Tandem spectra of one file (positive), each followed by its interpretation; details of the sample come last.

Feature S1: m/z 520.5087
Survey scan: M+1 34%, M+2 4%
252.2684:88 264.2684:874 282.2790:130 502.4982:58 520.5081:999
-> Composition C34H66NO2+; not identified further. Estimated probability 1.00. It comes off at 444 s. CE 21.
Fragment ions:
  252.2684: C17H34N+
  264.2684: C18H34N+
  282.2790: C18H36NO+
  502.4982: C34H64NO+
  520.5081: C34H66NO2+ precursor

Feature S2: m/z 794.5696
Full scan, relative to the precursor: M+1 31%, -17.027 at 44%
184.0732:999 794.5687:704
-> Ion C45H81NO8P+, likely [M+H]+ of C45H80NO8P; structure open. Likely class: Glycerophospholipids. Estimated probability 1.00. It comes off at 424 s. CE 21.
Fragment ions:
  184.0732: C5H15NO4P+
  794.5687: C45H81NO8P+ precursor

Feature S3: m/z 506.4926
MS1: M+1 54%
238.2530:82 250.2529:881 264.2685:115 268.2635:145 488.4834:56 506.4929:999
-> Ion C33H64NO2+, likely [M+H-H2O]+ of C33H65NO3; structure open. Likely class: Sphingolipids. Estimated probability 0.99. It comes off at 430 s. CE 21.
Fragment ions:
  238.2530: C16H32N+
  250.2529: C17H32N+
  264.2685: C18H34N+
  268.2635: C17H34NO+
  488.4834: C33H62NO+
  506.4929: C33H64NO2+ precursor

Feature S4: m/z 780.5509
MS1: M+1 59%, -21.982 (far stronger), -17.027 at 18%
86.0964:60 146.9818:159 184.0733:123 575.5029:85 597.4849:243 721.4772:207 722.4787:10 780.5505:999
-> Ion C42H80NNaO8P+, likely [M+Na]+ of C42H80NO8P; structure open. Likely class: Glycerophospholipids. Estimated probability 0.98. It comes off at 428 s. CE 21.
Fragment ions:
  86.0964: C5H12N+
  146.9818: C2H5NaO4P+
  575.5029: C37H67O4+
  721.4772: C39H71NaO8P+
  780.5505: C42H80NNaO8P+ precursor

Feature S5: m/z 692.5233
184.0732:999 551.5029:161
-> Composition C37H75NO8P+; not identified further. Likely class: Glycerophospholipids. Estimated probability 0.93. It comes off at 441 s. CE 21.
Fragment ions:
  184.0732: C5H15NO4P+
  551.5029: C35H67O4+

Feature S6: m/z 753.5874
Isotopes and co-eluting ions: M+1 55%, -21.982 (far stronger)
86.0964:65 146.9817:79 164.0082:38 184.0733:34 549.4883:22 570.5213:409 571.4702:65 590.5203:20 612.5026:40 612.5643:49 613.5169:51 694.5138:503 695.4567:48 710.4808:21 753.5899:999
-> Composition C41H83N2NaO6P+; not identified further. Likely class: Sphingolipids. Estimated probability 0.97. It comes off at 439 s. CE 21.
Fragment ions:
  86.0964: C5H12N+
  146.9817: C2H5NaO4P+
  164.0082: C2H8NNaO4P+
  570.5213: C36H69NNaO2+
  694.5138: C38H74NNaO6P+
  753.5899: C41H83N2NaO6P+ precursor

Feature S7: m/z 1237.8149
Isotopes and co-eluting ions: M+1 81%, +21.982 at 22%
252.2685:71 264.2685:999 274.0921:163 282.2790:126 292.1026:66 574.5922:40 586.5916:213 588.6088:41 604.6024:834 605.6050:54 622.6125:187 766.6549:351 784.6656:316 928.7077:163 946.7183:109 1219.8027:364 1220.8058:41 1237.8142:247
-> Ion C63H117N2O21+, likely [M+H]+ of C63H116N2O21; structure open. Estimated probability 0.97. It comes off at 425 s. CE 21.
Ranked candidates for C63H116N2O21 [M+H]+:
  GM3 d18:1/22:0, CCCCCCCCCCCCCC=CC(O)C(COC1OC(CO)C(OC2OC(CO)C(O)C(OC3(C(=O)O)CC(O)C(NC(C)=O)C(C(O)C(O)CO)O3)C2O)C(O)C1O)NC(=O)CCCCCCCCCCCCCCCCCCCCC (45%)
  something else (55%)
Fragment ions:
  252.2685: C17H34N+
  264.2685: C18H34N+
  274.0921: C11H16NO7+
  282.2790: C18H36NO+
  292.1026: C11H18NO8+
  766.6549: C46H88NO7+
  784.6656: C46H90NO8+
  928.7077: C52H98NO12+
  946.7183: C52H100NO13+
  1219.8027: C63H115N2O20+
  1237.8142: C63H117N2O21+ precursor

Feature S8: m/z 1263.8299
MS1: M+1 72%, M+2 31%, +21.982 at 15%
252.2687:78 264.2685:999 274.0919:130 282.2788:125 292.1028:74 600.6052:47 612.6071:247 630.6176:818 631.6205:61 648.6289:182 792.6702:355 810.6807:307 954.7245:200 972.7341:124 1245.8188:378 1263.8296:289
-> Ion C65H119N2O21+, likely [M+H]+ of C65H118N2O21; structure open. Estimated probability 0.96. It comes off at 427 s. CE 21.
Ranked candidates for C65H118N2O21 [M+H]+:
  GM3 d18:1/24:1, CCCCCCCCC=CCCCCCCCCCCCCCC(=O)NC(COC1OC(CO)C(OC2OC(CO)C(O)C(OC3(C(=O)O)CC(O)C(NC(C)=O)C(C(O)C(O)CO)O3)C2O)C(O)C1O)C(O)C=CCCCCCCCCCCCCC (51%)
  something else (49%)
Fragment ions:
  252.2687: C17H34N+
  264.2685: C18H34N+
  274.0919: C11H16NO7+
  282.2788: C18H36NO+
  292.1028: C11H18NO8+
  792.6702: C48H90NO7+
  810.6807: C48H92NO8+
  954.7245: C54H100NO12+
  972.7341: C54H102NO13+
  1245.8188: C65H117N2O20+
  1263.8296: C65H119N2O21+ precursor

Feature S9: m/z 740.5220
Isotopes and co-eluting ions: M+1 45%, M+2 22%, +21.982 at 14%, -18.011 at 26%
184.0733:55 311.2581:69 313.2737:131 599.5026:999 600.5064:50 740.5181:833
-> Composition C41H75NO8P+; not identified further. Likely class: Glycerophospholipids. Estimated probability 1.00. It comes off at 425 s. CE 21.
Fragment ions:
  184.0733: C5H15NO4P+
  311.2581: C19H35O3+
  313.2737: C19H37O3+
  599.5026: C39H67O4+
  740.5181: C41H75NO8P+ precursor

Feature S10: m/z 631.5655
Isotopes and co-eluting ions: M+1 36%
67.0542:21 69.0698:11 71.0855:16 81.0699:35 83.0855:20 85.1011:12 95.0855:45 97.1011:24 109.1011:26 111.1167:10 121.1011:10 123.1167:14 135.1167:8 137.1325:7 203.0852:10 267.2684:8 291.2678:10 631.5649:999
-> Composition C41H75O4+; not identified further. Likely class: Glycerolipids. Estimated probability 0.95. It comes off at 430 s. CE 21.
Fragment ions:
  67.0542: C5H7+
  69.0698: C5H9+
  71.0855: C5H11+
  81.0699: C6H9+
  83.0855: C6H11+
  85.1011: C6H13+
  95.0855: C7H11+
  97.1011: C7H13+
  109.1011: C8H13+
  111.1167: C8H15+
  121.1011: C9H13+
  123.1167: C9H15+
  135.1167: C10H15+
  137.1325: C10H17+
  267.2684: C18H35O+
  291.2678: C20H35O+
  631.5649: C41H75O4+ precursor

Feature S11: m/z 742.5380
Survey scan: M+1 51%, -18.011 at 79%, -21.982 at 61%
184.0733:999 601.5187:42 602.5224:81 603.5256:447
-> Composition C41H77NO8P+; not identified further. Likely class: Glycerophospholipids. Estimated probability 0.99. It comes off at 440 s. CE 21.
Fragment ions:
  184.0733: C5H15NO4P+
  601.5187: C39H69O4+

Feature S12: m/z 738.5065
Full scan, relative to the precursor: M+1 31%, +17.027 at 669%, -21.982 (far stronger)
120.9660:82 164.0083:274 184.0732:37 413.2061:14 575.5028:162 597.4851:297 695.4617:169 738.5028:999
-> Composition C39H74NNaO8P+; not identified further. Likely class: Glycerophospholipids. Estimated probability 0.95. It comes off at 425 s. CE 21.
Fragment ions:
  164.0083: C2H8NNaO4P+
  413.2061: C19H35NaO6P+
  575.5028: C37H67O4+
  597.4851: C37H66NaO4+
  695.4617: C37H69NaO8P+
  738.5028: C39H74NNaO8P+ precursor

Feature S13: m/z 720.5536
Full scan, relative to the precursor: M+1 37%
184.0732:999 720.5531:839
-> Composition C39H79NO8P+; not identified further. Estimated probability 0.99. It comes off at 430 s. CE 21.
Fragment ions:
  184.0732: C5H15NO4P+
  720.5531: C39H79NO8P+ precursor

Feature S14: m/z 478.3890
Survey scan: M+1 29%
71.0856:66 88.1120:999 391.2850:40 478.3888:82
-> Best ion formula, uncertain: C29H52NO4+. Estimated probability 0.78. It comes off at 440 s. CE 21.
Fragment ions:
  71.0856: C5H11+
  88.1120: C5H14N+
  391.2850: C24H39O4+
  478.3888: C29H52NO4+ precursor

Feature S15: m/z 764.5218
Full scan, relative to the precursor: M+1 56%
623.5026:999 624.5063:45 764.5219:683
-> Level 3: PE 38:6 | C43H74NO8P | [M+H]+. It comes off at 425 s. CE 21.
Fragment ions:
  623.5026: C41H67O4+
  764.5219: C43H75NO8P+ precursor

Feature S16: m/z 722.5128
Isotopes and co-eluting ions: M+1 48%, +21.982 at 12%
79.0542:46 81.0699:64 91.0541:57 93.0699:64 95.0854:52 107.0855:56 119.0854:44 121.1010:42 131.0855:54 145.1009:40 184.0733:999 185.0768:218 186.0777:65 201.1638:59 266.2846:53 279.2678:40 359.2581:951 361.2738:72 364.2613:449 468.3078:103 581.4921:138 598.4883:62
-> Composition C41H73NO7P+; not identified further. Likely class: Glycerophospholipids. Estimated probability 1.00. It comes off at 428 s. CE 21.
Fragment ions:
  79.0542: C6H7+
  81.0699: C6H9+
  91.0541: C7H7+
  93.0699: C7H9+
  95.0854: C7H11+
  107.0855: C8H11+
  119.0854: C9H11+
  121.1010: C9H13+
  131.0855: C10H11+
  145.1009: C11H13+
  184.0733: C5H15NO4P+
  201.1638: C15H21+
  266.2846: C18H36N+
  279.2678: C19H35O+
  359.2581: C23H35O3+
  361.2738: C23H37O3+
  364.2613: C18H39NO4P+
  468.3078: C22H47NO7P+
  581.4921: C39H65O3+

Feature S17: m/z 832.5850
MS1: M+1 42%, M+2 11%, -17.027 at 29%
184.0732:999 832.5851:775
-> Ion C48H83NO8P+, likely [M+H]+ of C48H82NO8P; structure open. Likely class: Glycerophospholipids. Estimated probability 0.98. It comes off at 432 s. CE 21.
Fragment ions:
  184.0732: C5H15NO4P+
  832.5851: C48H83NO8P+ precursor

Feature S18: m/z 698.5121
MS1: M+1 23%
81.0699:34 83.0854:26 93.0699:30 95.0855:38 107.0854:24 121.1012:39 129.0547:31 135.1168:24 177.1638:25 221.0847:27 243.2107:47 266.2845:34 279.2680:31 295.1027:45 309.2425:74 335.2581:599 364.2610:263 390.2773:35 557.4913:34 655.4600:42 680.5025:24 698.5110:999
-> Ion C39H73NO7P+, likely [M+H]+ of C39H72NO7P; structure open. Likely class: Glycerophospholipids. Estimated probability 0.96. It comes off at 436 s. CE 21.
Fragment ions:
  81.0699: C6H9+
  83.0854: C6H11+
  93.0699: C7H9+
  95.0855: C7H11+
  107.0854: C8H11+
  121.1012: C9H13+
  129.0547: C6H9O3+
  135.1168: C10H15+
  177.1638: C13H21+
  243.2107: C18H27+
  266.2845: C18H36N+
  279.2680: C19H35O+
  309.2425: C19H33O3+
  335.2581: C21H35O3+
  364.2610: C18H39NO4P+
  390.2773: C20H41NO4P+
  557.4913: C37H65O3+
  680.5025: C39H71NO6P+
  698.5110: C39H73NO7P+ precursor

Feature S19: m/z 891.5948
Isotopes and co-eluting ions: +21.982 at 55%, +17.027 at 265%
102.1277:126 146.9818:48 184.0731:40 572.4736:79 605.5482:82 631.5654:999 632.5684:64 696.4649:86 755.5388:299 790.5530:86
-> Ion C47H88O13P+, likely [M+H]+ of C47H87O13P; structure open. Likely class: Glycerophospholipids. Estimated probability 0.92. It comes off at 432 s. CE 21.
Fragment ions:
  631.5654: C41H75O4+
  755.5388: C46H76O6P+

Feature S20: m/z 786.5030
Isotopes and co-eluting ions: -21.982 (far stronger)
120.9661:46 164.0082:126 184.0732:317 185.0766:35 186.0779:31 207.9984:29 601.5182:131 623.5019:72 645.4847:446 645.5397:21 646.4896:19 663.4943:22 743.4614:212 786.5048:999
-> Composition C43H74NNaO8P+; not identified further. Likely class: Glycerophospholipids. Another ion of the same compound would help confirm this. Estimated probability 0.96. It comes off at 427 s. CE 21.
Fragment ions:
  164.0082: C2H8NNaO4P+
  207.9984: C3H8NNaO6P+
  645.4847: C41H66NaO4+
  743.4614: C41H69NaO8P+
  786.5048: C43H74NNaO8P+ precursor

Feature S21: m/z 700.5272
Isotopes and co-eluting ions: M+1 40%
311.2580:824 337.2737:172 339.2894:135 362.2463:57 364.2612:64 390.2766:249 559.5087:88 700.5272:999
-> Ion C39H75NO7P+, likely [M+H]+ of C39H74NO7P; structure open. Likely class: Glycerophospholipids. Estimated probability 0.98. It comes off at 443 s. CE 21.
Fragment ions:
  311.2580: C19H35O3+
  337.2737: C21H37O3+
  339.2894: C21H39O3+
  362.2463: C18H37NO4P+
  364.2612: C18H39NO4P+
  390.2766: C20H41NO4P+
  559.5087: C37H67O3+
  700.5272: C39H75NO7P+ precursor

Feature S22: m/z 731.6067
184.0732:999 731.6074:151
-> Composition C41H84N2O6P+; not identified further. Likely class: Sphingolipids. Estimated probability 1.00. It comes off at 435 s. CE 21.
Fragment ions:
  184.0732: C5H15NO4P+
  731.6074: C41H84N2O6P+ precursor

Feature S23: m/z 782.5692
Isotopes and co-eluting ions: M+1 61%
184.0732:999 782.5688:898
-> Lipid PC 36:4 (C44H80NO8P, [M+H]+); chains and positions are not fixed. Estimated probability 0.93. It comes off at 428 s. CE 21.
Fragment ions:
  184.0732: C5H15NO4P+
  782.5688: C44H81NO8P+ precursor

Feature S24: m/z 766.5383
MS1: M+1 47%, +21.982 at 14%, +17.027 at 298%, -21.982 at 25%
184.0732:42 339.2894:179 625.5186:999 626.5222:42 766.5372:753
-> PE 38:5, C43H76NO8P, [M+H]+; phosphatidylethanolamine by its class-specific fragments. Only the total of carbons and double bonds is known. It comes off at 432 s. CE 21.
Fragment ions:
  339.2894: C21H39O3+
  625.5186: C41H69O4+
  766.5372: C43H77NO8P+ precursor

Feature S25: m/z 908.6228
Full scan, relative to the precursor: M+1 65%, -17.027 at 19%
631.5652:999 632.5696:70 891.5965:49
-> [M+NH4]+ of PI 38:2, C47H87O13P (rule-based lipid annotation). It comes off at 429 s. CE 21.
Fragment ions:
  631.5652: C41H75O4+
  891.5965: C47H88O13P+

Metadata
Sample origin: Homo sapiens; human cytomegalovirus
MS platform: Thermo Orbitrap Exploris 240
Sample: material: cultured primary fibroblast cells; time: 72 hours post infection; method: positive mode, reversed phase C18; treatment: HCMV infection with phosphonoacetic acid; strain: primary human foreskin fibroblasts (HFF); dose: 100 ug/mL
Title: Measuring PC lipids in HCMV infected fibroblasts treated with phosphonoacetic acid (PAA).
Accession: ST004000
